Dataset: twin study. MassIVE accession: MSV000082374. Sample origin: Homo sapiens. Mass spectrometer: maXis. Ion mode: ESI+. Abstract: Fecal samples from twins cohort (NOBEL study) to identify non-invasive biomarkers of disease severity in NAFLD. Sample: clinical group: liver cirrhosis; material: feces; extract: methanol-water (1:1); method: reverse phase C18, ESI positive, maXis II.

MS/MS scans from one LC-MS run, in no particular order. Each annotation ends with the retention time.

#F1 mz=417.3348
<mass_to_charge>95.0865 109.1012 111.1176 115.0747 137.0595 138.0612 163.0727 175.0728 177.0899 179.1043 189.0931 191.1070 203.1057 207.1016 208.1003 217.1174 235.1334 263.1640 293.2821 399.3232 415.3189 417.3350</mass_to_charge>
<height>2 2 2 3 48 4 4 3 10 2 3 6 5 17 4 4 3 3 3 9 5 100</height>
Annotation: Ion formula C27H45O3+; adduct and structure open. Estimated probability 0.99. RT = 330 s

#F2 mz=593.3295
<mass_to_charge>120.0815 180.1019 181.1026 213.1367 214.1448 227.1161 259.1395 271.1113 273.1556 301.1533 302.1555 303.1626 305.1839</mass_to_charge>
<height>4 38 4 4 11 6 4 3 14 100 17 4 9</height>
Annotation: Ion formula C33H45N4O6+; adduct and structure open. Estimated probability 1.00. RT = 293 s

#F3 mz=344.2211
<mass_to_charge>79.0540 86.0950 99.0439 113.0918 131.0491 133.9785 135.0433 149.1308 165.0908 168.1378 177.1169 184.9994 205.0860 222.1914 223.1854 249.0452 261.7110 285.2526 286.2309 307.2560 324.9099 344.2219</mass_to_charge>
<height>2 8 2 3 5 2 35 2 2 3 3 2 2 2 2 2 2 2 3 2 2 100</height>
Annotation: Ion formula C21H30NO3+; adduct and structure open. Estimated probability 0.98. RT = 307 s

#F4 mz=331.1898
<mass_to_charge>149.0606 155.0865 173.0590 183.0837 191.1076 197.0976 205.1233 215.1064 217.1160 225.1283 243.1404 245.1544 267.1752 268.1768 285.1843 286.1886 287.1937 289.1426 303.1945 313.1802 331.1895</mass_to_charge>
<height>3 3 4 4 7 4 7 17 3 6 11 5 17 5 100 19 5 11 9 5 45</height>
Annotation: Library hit: carnosol; C20H26O4; [M+H]+; CC(C)c1cc2c(c(O)c1O)C13CCCC(C)(C)C1CC2OC3=O. RT = 258 s

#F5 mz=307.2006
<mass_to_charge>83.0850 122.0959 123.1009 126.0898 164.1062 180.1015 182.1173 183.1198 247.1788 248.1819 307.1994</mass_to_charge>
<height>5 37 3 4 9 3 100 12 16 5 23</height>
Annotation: Ion formula probably C17H27N2O3+. Estimated probability 0.51. RT = 179 s

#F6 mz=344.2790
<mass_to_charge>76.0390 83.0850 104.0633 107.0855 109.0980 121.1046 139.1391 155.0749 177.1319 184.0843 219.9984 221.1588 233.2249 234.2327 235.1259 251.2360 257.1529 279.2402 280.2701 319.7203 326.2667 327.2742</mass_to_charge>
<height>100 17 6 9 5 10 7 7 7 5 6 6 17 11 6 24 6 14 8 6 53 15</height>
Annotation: Ion formula C19H38NO4+; adduct and structure open. Class: Carboxylic acids and derivatives. Estimated probability 1.00. RT = 321 s

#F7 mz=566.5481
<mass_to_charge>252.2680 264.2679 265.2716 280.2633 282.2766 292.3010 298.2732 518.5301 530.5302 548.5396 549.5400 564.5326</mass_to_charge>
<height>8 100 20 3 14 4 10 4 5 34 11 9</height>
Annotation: Level 3: Cer 18:1;O2/18:0 | C36H71NO3 | [M+H]+. RT = 489 s

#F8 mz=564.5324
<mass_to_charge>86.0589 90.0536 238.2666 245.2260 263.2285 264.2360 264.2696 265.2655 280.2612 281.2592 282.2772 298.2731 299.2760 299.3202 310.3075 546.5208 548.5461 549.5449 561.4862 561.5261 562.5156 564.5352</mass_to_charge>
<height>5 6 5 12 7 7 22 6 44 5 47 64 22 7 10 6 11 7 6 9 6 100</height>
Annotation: ceramide; Cer 18:1;O2/18:1; C36H69NO3; [M+H]+. RT = 515 s

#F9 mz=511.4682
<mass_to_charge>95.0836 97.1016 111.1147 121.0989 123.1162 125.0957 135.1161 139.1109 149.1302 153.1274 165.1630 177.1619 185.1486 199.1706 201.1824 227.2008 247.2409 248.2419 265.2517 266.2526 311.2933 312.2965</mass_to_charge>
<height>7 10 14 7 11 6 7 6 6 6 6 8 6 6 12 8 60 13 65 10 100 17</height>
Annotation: Ion formula C32H63O4+; adduct and structure open. Estimated probability 0.94. RT = 546 s

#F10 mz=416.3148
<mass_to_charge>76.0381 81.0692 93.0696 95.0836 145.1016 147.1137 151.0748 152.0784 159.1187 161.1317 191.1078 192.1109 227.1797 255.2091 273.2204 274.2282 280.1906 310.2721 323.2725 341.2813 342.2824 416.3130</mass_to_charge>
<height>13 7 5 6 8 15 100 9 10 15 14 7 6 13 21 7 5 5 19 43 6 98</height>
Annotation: Ion formula C26H42NO3+; adduct and structure open. May be an in-source fragment. Estimated probability 0.98. RT = 428 s
